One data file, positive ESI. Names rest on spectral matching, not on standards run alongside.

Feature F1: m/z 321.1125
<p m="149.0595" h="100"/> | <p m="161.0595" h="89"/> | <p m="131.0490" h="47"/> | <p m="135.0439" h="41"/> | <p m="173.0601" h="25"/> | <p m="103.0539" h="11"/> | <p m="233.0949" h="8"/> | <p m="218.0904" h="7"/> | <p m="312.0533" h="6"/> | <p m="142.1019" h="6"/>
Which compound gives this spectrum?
The ion is C20H17O4+. Estimated probability 0.99. Observed at 36 s.
Peak assignments: m/z 103.0539 C8H7+; m/z 131.0490 C9H7O+; m/z 135.0439 C8H7O2+; m/z 149.0595 C9H9O2+; m/z 161.0595 C10H9O2+; m/z 173.0601 C11H9O2+; m/z 233.0949 C17H13O+ loss of C3H4O3

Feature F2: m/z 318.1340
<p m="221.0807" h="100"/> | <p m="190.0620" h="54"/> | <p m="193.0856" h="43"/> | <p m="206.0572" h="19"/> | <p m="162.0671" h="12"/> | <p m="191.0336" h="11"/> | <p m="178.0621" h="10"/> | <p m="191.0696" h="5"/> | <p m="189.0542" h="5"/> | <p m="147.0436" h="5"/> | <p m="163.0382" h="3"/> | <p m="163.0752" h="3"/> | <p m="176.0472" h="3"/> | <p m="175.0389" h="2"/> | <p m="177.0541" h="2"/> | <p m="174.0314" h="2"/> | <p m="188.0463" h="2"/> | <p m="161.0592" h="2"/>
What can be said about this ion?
Putatively Piperlongumine (C17H19NO5, [M+H]+): COc1cc(C=CC(=O)N2CCC=CC2=O)cc(OC)c1OC Regioisomers cannot be ruled out by MS2. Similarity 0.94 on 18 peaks. Observed at 38 s.
Peak assignments: m/z 147.0436 C9H7O2+ coumaroyl acylium; m/z 161.0592 C10H9O2+; m/z 162.0671 C10H10O2+•; m/z 163.0382 C9H7O3+ caffeoyl acylium; m/z 163.0752 C10H11O2+; m/z 175.0389 C10H7O3+; m/z 177.0541 C10H9O3+ feruloyl acylium; m/z 178.0621 C10H10O3+•; m/z 189.0542 C11H9O3+; m/z 190.0620 C11H10O3+•; m/z 191.0336 C10H7O4+; m/z 191.0696 C11H11O3+; m/z 193.0856 C11H13O3+; m/z 206.0572 C11H10O4+•; m/z 221.0807 C12H13O4+ loss of C5H7NO

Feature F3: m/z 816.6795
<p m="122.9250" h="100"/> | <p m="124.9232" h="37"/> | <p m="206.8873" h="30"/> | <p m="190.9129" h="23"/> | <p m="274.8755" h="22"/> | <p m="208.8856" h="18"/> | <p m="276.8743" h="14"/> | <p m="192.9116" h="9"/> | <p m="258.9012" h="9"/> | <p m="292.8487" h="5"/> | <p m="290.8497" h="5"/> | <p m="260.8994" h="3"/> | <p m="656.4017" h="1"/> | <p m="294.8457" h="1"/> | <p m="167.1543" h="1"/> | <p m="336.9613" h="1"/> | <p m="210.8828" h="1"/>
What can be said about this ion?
Not annotated. Observed at 45 s.

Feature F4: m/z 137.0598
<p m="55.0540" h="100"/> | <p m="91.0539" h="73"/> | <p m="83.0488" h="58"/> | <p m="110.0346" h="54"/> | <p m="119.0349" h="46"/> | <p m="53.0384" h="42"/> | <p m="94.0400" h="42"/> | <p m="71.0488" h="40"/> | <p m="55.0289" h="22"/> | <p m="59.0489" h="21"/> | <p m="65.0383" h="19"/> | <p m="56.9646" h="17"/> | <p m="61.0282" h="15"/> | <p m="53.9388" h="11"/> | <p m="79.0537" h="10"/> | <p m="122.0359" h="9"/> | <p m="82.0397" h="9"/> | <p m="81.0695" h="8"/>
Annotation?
The ion is C8H9O2+. Possibly formed in the source. Estimated probability 1.00. Observed at 57 s.
Peak assignments: m/z 53.0384 C4H5+ loss of C4H4O2; m/z 55.0540 C4H7+ loss of C4H2O2; m/z 61.0282 C2H5O2+ loss of C6H4; m/z 65.0383 C5H5+ loss of C3H4O2; m/z 71.0488 C4H7O+ loss of C4H2O; m/z 79.0537 C6H7+ loss of C2H2O2; m/z 81.0695 C6H9+ loss of C2O2; m/z 83.0488 C5H7O+ loss of C3H2O; m/z 91.0539 C7H7+ loss of CH2O2

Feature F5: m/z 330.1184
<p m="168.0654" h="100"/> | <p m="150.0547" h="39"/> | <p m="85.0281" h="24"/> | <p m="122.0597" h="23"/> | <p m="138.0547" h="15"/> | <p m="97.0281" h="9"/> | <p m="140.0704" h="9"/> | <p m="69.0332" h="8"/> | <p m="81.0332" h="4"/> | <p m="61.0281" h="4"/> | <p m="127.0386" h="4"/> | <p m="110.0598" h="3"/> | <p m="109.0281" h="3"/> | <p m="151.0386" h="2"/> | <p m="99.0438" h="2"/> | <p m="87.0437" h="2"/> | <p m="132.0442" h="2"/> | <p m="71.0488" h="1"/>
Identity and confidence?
The ion is C14H20NO8+. Estimated probability 1.00. Observed at 62 s.
Peak assignments: m/z 69.0332 C4H5O+; m/z 81.0332 C5H5O+; m/z 85.0281 C4H5O2+; m/z 97.0281 C5H5O2+; m/z 122.0597 C7H8NO+; m/z 138.0547 C7H8NO2+; m/z 140.0704 C7H10NO2+; m/z 150.0547 C8H8NO2+; m/z 168.0654 C8H10NO3+

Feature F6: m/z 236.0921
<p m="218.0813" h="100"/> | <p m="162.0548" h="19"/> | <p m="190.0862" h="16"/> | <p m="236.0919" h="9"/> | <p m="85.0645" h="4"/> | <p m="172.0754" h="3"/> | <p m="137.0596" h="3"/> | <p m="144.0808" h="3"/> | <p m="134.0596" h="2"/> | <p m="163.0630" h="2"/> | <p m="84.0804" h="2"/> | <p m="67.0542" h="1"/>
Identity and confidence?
The ion is C12H14NO4+. Estimated probability 1.00. Observed at 62 s.
Peak assignments: m/z 85.0645 C5H9O+; m/z 162.0548 C9H8NO2+ loss of C3H6O2; m/z 190.0862 C11H12NO2+ loss of CH2O2; m/z 218.0813 C12H12NO3+ loss of H2O; m/z 236.0919 C12H14NO4+ precursor

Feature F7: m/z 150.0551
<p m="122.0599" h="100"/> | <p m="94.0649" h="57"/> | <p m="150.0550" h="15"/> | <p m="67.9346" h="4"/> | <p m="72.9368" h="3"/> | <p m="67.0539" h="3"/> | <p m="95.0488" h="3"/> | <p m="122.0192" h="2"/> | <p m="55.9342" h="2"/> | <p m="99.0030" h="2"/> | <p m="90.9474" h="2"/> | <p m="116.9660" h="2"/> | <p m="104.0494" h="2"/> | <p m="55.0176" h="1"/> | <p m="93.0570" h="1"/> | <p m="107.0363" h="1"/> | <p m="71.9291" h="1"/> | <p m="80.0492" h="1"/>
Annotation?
The ion is C8H8NO2+. Estimated probability 1.00. Observed at 63 s.
Peak assignments: m/z 94.0649 C6H8N+ loss of C2O2; m/z 122.0599 C7H8NO+ loss of CO; m/z 150.0550 C8H8NO2+ precursor

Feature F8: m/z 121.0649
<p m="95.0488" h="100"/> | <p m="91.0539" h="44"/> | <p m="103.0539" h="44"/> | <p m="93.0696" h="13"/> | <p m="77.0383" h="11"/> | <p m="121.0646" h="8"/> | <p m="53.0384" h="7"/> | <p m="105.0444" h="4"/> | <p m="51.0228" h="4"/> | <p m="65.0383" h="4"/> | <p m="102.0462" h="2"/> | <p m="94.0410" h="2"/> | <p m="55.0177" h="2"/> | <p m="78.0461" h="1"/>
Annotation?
The ion is C8H9O+. Estimated probability 1.00. Observed at 66 s.
Peak assignments: m/z 51.0228 C4H3+ loss of C4H6O; m/z 53.0384 C4H5+ loss of C4H4O; m/z 77.0383 C6H5+ loss of C2H4O; m/z 91.0539 C7H7+ loss of CH2O; m/z 93.0696 C7H9+ loss of CO; m/z 95.0488 C6H7O+ loss of C2H2; m/z 103.0539 C8H7+ loss of H2O; m/z 121.0646 C8H9O+ precursor

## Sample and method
Organism or sample type: Piper nigrum
Study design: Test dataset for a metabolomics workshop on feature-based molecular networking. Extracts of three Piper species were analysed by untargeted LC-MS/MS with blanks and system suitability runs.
Method: Orbitrap ID-X, LC-MS/MS
Project: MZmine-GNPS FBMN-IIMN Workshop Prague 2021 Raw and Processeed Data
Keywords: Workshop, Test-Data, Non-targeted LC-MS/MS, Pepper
